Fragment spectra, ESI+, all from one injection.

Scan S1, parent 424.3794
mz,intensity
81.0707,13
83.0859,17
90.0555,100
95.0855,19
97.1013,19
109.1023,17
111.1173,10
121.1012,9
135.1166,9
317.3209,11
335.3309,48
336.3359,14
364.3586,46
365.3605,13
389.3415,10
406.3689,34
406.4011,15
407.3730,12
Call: The ion is C26H50NO3+. (p = 1.00). RT = 575 s.
Peak formulas, by exact mass: 81.0707: C6H9+; 83.0859: C6H11+; 90.0555: C3H8NO2+; 95.0855: C7H11+; 97.1013: C7H13+; 109.1023: C8H13+; 111.1173: C8H15+; 121.1012: C9H13+; 135.1166: C10H15+; 317.3209: C23H41+; 335.3309: C23H43O+ loss of C3H7NO2; 364.3586: C24H46NO+ loss of C2H4O2; 389.3415: C26H45O2+ loss of H2O + NH3; 406.3689: C26H48NO2+ loss of H2O

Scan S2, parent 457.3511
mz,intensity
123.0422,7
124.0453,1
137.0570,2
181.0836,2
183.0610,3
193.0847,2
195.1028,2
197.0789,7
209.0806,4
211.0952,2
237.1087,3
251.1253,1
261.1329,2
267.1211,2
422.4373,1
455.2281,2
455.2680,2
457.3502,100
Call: No annotation. RT = 656 s

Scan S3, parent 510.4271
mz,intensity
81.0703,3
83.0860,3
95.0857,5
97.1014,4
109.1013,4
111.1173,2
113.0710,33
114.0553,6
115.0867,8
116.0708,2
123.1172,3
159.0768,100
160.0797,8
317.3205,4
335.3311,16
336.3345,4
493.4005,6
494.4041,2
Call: The ion is C29H56N3O4+. Class: Carboxylic acids and derivatives. (p = 1.00). RT = 543 s.
Peak formulas, by exact mass: 95.0857: C7H11+; 97.1014: C7H13+; 113.0710: C5H9N2O+; 114.0553: C5H8NO2+; 115.0867: C5H11N2O+; 159.0768: C6H11N2O3+; 335.3311: C23H43O+; 493.4005: C29H53N2O4+ loss of NH3

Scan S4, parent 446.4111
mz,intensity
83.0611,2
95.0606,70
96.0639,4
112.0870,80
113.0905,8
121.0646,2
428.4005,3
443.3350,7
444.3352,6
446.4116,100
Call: C28H52N3O+; most likely C28H51N3O as [M+H]+. No structure assigned. (p = 0.99). RT = 574 s.
Possible structures for C28H51N3O [M+H]+ (probability): C=CCCCCCCCCCCCCCCCCCCCCC(=O)NCCc1ncc[nH]1 (in silico): 19%; none of these: 81%
Peak formulas, by exact mass: 95.0606: C5H7N2+; 112.0870: C5H10N3+; 446.4116: C28H52N3O+ (precursor)

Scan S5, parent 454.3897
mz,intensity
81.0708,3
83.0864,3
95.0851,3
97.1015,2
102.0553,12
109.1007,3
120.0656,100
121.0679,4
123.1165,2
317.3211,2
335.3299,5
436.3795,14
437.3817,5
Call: FA 23:1 amide of threonine, C27H51NO4, [M+H]+ (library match). RT = 559 s.
Peak formulas, by exact mass: 81.0708: C6H9+; 83.0864: C6H11+; 95.0851: C7H11+; 97.1015: C7H13+; 102.0553: C4H8NO2+; 109.1007: C8H13+; 120.0656: C4H10NO3+; 123.1165: C9H15+; 317.3211: C23H41+; 436.3795: C27H50NO3+ loss of H2O

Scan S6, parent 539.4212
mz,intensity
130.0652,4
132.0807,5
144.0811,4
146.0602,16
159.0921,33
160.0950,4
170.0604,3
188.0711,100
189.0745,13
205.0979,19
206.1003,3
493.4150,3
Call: The ion is C34H55N2O3+. (p = 1.00). RT = 588 s.
Peak formulas, by exact mass: 130.0652: C9H8N+; 132.0807: C9H10N+; 146.0602: C9H8NO+; 159.0921: C10H11N2+; 188.0711: C11H10NO2+; 205.0979: C11H13N2O2+

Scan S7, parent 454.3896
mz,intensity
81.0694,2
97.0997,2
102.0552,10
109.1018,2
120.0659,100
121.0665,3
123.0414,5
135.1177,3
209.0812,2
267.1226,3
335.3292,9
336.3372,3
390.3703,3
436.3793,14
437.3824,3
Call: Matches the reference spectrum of FA 23:1 amide of threonine: C27H51NO4, ion [M+H]+. RT = 558 s.
Peak formulas, by exact mass: 81.0694: C6H9+; 102.0552: C4H8NO2+; 109.1018: C8H13+; 120.0659: C4H10NO3+; 135.1177: C10H15+; 436.3793: C27H50NO3+ loss of H2O

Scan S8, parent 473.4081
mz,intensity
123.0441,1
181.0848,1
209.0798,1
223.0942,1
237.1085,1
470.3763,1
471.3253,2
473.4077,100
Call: Not annotated. RT = 588 s

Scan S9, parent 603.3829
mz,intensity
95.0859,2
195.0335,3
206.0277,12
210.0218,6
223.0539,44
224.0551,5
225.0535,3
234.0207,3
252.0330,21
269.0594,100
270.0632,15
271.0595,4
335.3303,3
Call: No confident match or formula. RT = 560 s

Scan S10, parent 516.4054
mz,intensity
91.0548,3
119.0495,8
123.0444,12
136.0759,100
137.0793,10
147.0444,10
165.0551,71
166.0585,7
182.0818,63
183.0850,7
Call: The ion is C32H54NO4+. Class: Carboxylic acids and derivatives. (p = 1.00). RT = 565 s.
Peak formulas, by exact mass: 119.0495: C8H7O+; 123.0444: C7H7O2+; 136.0759: C8H10NO+; 147.0444: C9H7O2+; 165.0551: C9H9O3+; 182.0818: C9H12NO3+

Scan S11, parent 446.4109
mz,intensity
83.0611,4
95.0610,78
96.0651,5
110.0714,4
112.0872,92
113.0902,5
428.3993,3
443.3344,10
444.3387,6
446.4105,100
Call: C28H52N3O+; most likely C28H51N3O as [M+H]+. No structure assigned. (p = 0.99). RT = 572 s.
Possible structures for C28H51N3O [M+H]+ (probability): C=CCCCCCCCCCCCCCCCCCCCCC(=O)NCCc1ncc[nH]1 (in silico): 19%; none of these: 81%
Peak formulas, by exact mass: 83.0611: C4H7N2+; 95.0610: C5H7N2+; 110.0714: C5H8N3+; 112.0872: C5H10N3+; 446.4105: C28H52N3O+ (precursor)

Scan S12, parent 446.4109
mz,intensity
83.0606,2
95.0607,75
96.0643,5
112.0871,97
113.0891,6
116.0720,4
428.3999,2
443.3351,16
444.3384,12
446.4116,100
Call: C28H52N3O+; most likely C28H51N3O as [M+H]+. No structure assigned. (p = 0.99). RT = 617 s.
Possible structures for C28H51N3O [M+H]+ (probability): C=CCCCCCCCCCCCCCCCCCCCCC(=O)NCCc1ncc[nH]1 (in silico): 19%; none of these: 81%
Peak formulas, by exact mass: 95.0607: C5H7N2+; 112.0871: C5H10N3+; 446.4116: C28H52N3O+ (precursor)

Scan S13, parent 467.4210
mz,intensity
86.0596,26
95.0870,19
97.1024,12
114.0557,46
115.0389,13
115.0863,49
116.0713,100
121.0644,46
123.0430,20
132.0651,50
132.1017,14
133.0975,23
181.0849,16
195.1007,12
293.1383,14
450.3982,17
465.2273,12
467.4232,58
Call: The ion is C28H55N2O3+. (p = 0.91). RT = 585 s.
Peak formulas, by exact mass: 86.0596: C4H8NO+; 114.0557: C5H8NO2+; 115.0389: C5H7O3+; 115.0863: C5H11N2O+; 116.0713: C5H10NO2+; 121.0644: C8H9O+; 132.0651: C5H10NO3+; 132.1017: C6H14NO2+; 133.0975: C5H13N2O2+; 467.4232: C28H55N2O3+ (precursor)

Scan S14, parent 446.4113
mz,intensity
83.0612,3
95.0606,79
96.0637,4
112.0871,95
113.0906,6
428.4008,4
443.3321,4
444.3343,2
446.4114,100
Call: C28H52N3O+; most likely C28H51N3O as [M+H]+. No structure assigned. (p = 0.99). RT = 540 s.
Possible structures for C28H51N3O [M+H]+ (probability): C=CCCCCCCCCCCCCCCCCCCCCC(=O)NCCc1ncc[nH]1 (in silico): 19%; none of these: 81%
Peak formulas, by exact mass: 95.0606: C5H7N2+; 112.0871: C5H10N3+; 428.4008: C28H50N3+ loss of H2O; 446.4114: C28H52N3O+ (precursor)

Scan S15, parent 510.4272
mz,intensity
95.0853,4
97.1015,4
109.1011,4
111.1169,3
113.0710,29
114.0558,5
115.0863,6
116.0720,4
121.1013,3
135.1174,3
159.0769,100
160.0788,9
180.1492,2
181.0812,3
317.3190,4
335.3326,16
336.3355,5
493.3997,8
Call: The ion is C29H56N3O4+. (p = 1.00). RT = 538 s.
Peak formulas, by exact mass: 95.0853: C7H11+; 97.1015: C7H13+; 109.1011: C8H13+; 113.0710: C5H9N2O+; 114.0558: C5H8NO2+; 115.0863: C5H11N2O+; 159.0769: C6H11N2O3+; 335.3326: C23H43O+; 493.3997: C29H53N2O4+ loss of NH3

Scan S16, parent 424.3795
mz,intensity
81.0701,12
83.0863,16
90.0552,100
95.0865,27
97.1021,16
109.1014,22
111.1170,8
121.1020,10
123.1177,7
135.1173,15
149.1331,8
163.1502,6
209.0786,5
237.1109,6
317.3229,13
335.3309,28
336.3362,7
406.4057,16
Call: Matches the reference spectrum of FA 23:1 amide of alanine: C26H49NO3, ion [M+H]+. RT = 579 s.
Peak formulas, by exact mass: 81.0701: C6H9+; 83.0863: C6H11+; 90.0552: C3H8NO2+; 95.0865: C7H11+; 97.1021: C7H13+; 109.1014: C8H13+; 111.1170: C8H15+; 121.1020: C9H13+; 123.1177: C9H15+; 135.1173: C10H15+; 149.1331: C11H17+; 335.3309: C23H43O+ loss of C3H7NO2

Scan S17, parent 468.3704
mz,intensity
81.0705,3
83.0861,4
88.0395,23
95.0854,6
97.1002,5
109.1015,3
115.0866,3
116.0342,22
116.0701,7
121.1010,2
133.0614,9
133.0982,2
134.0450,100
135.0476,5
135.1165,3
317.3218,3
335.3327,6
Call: C27H50NO5+; most likely C27H49NO5 as [M+H]+. No structure assigned. Class: Carboxylic acids and derivatives. (p = 1.00). RT = 553 s.
Peak formulas, by exact mass: 88.0395: C3H6NO2+; 95.0854: C7H11+; 116.0342: C4H6NO3+; 116.0701: C5H10NO2+; 134.0450: C4H8NO4+; 335.3327: C23H43O+

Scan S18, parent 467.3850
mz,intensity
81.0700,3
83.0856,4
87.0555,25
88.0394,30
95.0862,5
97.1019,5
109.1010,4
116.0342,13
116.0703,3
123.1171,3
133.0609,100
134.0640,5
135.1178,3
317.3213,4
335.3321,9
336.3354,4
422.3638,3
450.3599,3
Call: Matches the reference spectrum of FA 23:1 amide of asparagine: C27H50N2O4, ion [M+H]+. RT = 547 s.
Peak formulas, by exact mass: 81.0700: C6H9+; 83.0856: C6H11+; 87.0555: C3H7N2O+; 88.0394: C3H6NO2+; 95.0862: C7H11+; 97.1019: C7H13+; 109.1010: C8H13+; 116.0342: C4H6NO3+; 116.0703: C5H10NO2+; 123.1171: C9H15+; 133.0609: C4H9N2O3+; 135.1178: C10H15+; 317.3213: C23H41+; 335.3321: C23H43O+; 422.3638: C26H48NO3+ loss of CH3NO; 450.3599: C27H48NO4+ loss of NH3

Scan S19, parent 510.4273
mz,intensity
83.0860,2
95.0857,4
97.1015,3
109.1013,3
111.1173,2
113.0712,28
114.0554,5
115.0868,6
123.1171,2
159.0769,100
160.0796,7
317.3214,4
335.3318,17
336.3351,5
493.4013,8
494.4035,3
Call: The ion is C29H56N3O4+. (p = 1.00). RT = 539 s.
Peak formulas, by exact mass: 113.0712: C5H9N2O+; 114.0554: C5H8NO2+; 115.0868: C5H11N2O+; 159.0769: C6H11N2O3+; 335.3318: C23H43O+; 493.4013: C29H53N2O4+ loss of NH3

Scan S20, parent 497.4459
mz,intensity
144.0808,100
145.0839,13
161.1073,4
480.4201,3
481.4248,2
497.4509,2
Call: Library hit: Tricosanoic acid tryptamide; C33H56N2O; [M+H]+; CCCCCCCCCCCCCCCCCCCCCCC(=O)NCCc1c[nH]c2ccccc12. Branching and double-bond position are not determined by this spectrum. RT = 658 s.
Peak formulas, by exact mass: 144.0808: C10H10N+; 161.1073: C10H13N2+; 480.4201: C33H54NO+ loss of NH3; 497.4509: C33H57N2O+ (precursor)

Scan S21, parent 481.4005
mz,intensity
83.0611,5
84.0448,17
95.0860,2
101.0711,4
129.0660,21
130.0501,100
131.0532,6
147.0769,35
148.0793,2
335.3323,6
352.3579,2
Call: The ion is C28H53N2O4+. Class: Carboxylic acids and derivatives. (p = 0.99). RT = 544 s.
Peak formulas, by exact mass: 83.0611: C4H7N2+; 84.0448: C4H6NO+; 101.0711: C4H9N2O+; 129.0660: C5H9N2O2+; 130.0501: C5H8NO3+; 147.0769: C5H11N2O3+; 335.3323: C23H43O+

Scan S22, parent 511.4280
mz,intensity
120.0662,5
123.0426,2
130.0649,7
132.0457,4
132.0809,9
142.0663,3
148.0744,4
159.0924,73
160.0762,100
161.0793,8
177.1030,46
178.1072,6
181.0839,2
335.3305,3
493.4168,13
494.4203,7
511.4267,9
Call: Level 3: related to FA 26:1 amide of serotonin, with -C3H6 (-42.0470 Da). Ion C33H55N2O2+, neutral C33H54N2O2. Likely change: C3H6 fewer (shorter chain). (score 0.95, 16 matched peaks). RT = 618 s.
Peak formulas, by exact mass: 130.0649: C9H8N+; 132.0809: C9H10N+; 142.0663: C10H8N+; 159.0924: C10H11N2+; 160.0762: C10H10NO+; 177.1030: C10H13N2O+; 335.3305: C23H43O+; 493.4168: C33H53N2O+ loss of H2O; 511.4267: C33H55N2O2+ (precursor)

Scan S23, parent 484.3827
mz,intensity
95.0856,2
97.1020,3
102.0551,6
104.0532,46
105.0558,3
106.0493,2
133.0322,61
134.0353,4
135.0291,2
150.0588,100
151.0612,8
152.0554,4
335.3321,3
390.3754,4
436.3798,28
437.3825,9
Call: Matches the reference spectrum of FA 23:1 amide of methionine: C28H53NO3S, ion [M+H]+. RT = 592 s.
Peak formulas, by exact mass: 95.0856: C7H11+; 97.1020: C7H13+; 102.0551: C4H8NO2+; 104.0532: C4H10NS+; 106.0493: C3H8NO3+; 133.0322: C5H9O2S+; 150.0588: C5H12NO2S+; 335.3321: C23H43O+; 390.3754: C26H48NO+ loss of C2H6O2S; 436.3798: C27H50NO3+ loss of CH4S

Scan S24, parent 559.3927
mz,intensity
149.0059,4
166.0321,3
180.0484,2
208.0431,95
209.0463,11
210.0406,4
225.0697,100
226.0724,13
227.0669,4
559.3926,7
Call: Unassigned. RT = 591 s

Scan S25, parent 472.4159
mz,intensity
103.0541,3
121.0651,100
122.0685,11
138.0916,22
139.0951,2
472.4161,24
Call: The ion is C31H54NO2+. (p = 0.99). RT = 598 s.
Peak formulas, by exact mass: 121.0651: C8H9O+; 138.0916: C8H12NO+; 472.4161: C31H54NO2+ (precursor)

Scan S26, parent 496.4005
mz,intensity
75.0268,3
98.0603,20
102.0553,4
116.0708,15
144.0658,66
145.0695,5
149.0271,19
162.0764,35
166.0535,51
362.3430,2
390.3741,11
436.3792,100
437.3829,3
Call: Lipid FA 23:1 amide of aminoadipate (C29H53NO5, [M+H]+), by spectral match. RT = 553 s.
Peak formulas, by exact mass: 98.0603: C5H8NO+; 102.0553: C4H8NO2+; 116.0708: C5H10NO2+; 144.0658: C6H10NO3+; 162.0764: C6H12NO4+; 362.3430: C24H44NO+; 390.3741: C26H48NO+; 436.3792: C27H50NO3+ loss of C2H4O2

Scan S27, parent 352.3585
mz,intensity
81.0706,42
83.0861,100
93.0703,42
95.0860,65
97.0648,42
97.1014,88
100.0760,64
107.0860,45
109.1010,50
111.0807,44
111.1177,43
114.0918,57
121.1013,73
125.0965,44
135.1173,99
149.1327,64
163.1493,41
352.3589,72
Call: The ion is C23H46NO+. (p = 0.98). RT = 613 s.
Peak formulas, by exact mass: 81.0706: C6H9+; 83.0861: C6H11+; 93.0703: C7H9+; 95.0860: C7H11+; 97.0648: C6H9O+; 97.1014: C7H13+; 100.0760: C5H10NO+; 107.0860: C8H11+; 109.1010: C8H13+; 111.0807: C7H11O+; 111.1177: C8H15+; 114.0918: C6H12NO+; 121.1013: C9H13+; 125.0965: C8H13O+; 135.1173: C10H15+; 149.1327: C11H17+; 163.1493: C12H19+; 352.3589: C23H46NO+ (precursor)

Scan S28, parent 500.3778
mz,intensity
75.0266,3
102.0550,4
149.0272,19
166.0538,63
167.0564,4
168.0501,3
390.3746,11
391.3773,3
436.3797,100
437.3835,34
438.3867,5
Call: C28H54NO4S+; most likely C28H53NO4S as [M+H]+. No structure assigned. (p = 0.99). RT = 551 s.
Peak formulas, by exact mass: 102.0550: C4H8NO2+; 149.0272: C5H9O3S+; 166.0538: C5H12NO3S+; 390.3746: C26H48NO+; 436.3797: C27H50NO3+ loss of CH4OS

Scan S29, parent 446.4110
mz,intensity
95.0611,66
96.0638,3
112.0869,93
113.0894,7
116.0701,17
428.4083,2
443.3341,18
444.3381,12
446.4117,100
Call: C28H52N3O+; most likely C28H51N3O as [M+H]+. No structure assigned. (p = 0.99). RT = 615 s.
Possible structures for C28H51N3O [M+H]+ (probability): C=CCCCCCCCCCCCCCCCCCCCCC(=O)NCCc1ncc[nH]1 (in silico): 19%; none of these: 81%
Peak formulas, by exact mass: 95.0611: C5H7N2+; 112.0869: C5H10N3+; 446.4117: C28H52N3O+ (precursor)

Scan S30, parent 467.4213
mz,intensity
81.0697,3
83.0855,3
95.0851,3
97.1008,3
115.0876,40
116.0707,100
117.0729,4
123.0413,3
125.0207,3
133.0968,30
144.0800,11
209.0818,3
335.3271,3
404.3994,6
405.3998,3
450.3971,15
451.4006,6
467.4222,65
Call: C28H55N2O3+; most likely C28H54N2O3 as [M+H]+. No structure assigned. (p = 0.98). RT = 523 s.
Peak formulas, by exact mass: 115.0876: C5H11N2O+; 116.0707: C5H10NO2+; 133.0968: C5H13N2O2+; 467.4222: C28H55N2O3+ (precursor)

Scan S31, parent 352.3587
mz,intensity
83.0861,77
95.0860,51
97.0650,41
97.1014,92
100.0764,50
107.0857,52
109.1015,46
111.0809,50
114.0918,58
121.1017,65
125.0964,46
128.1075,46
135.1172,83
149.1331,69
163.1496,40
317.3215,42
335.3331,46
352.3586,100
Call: The ion is C23H46NO+. (p = 0.98). RT = 610 s.
Peak formulas, by exact mass: 83.0861: C6H11+; 95.0860: C7H11+; 97.0650: C6H9O+; 97.1014: C7H13+; 100.0764: C5H10NO+; 107.0857: C8H11+; 109.1015: C8H13+; 111.0809: C7H11O+; 114.0918: C6H12NO+; 121.1017: C9H13+; 125.0964: C8H13O+; 128.1075: C7H14NO+; 135.1172: C10H15+; 149.1331: C11H17+; 317.3215: C23H41+ loss of H2O + NH3; 352.3586: C23H46NO+ (precursor)

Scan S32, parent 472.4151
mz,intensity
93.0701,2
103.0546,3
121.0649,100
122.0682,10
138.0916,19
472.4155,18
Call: The ion is C31H54NO2+. (p = 0.99). RT = 600 s.
Peak formulas, by exact mass: 121.0649: C8H9O+; 138.0916: C8H12NO+; 472.4155: C31H54NO2+ (precursor)

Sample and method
MS platform: maXis
Method: LC-MS/MS positive mode, maXis Q-ToF
Material: synthetic N-acyl amide mixture from C23:1 fatty acid
Run type: standard
Dataset: Synthetic mixtures of acyl amides
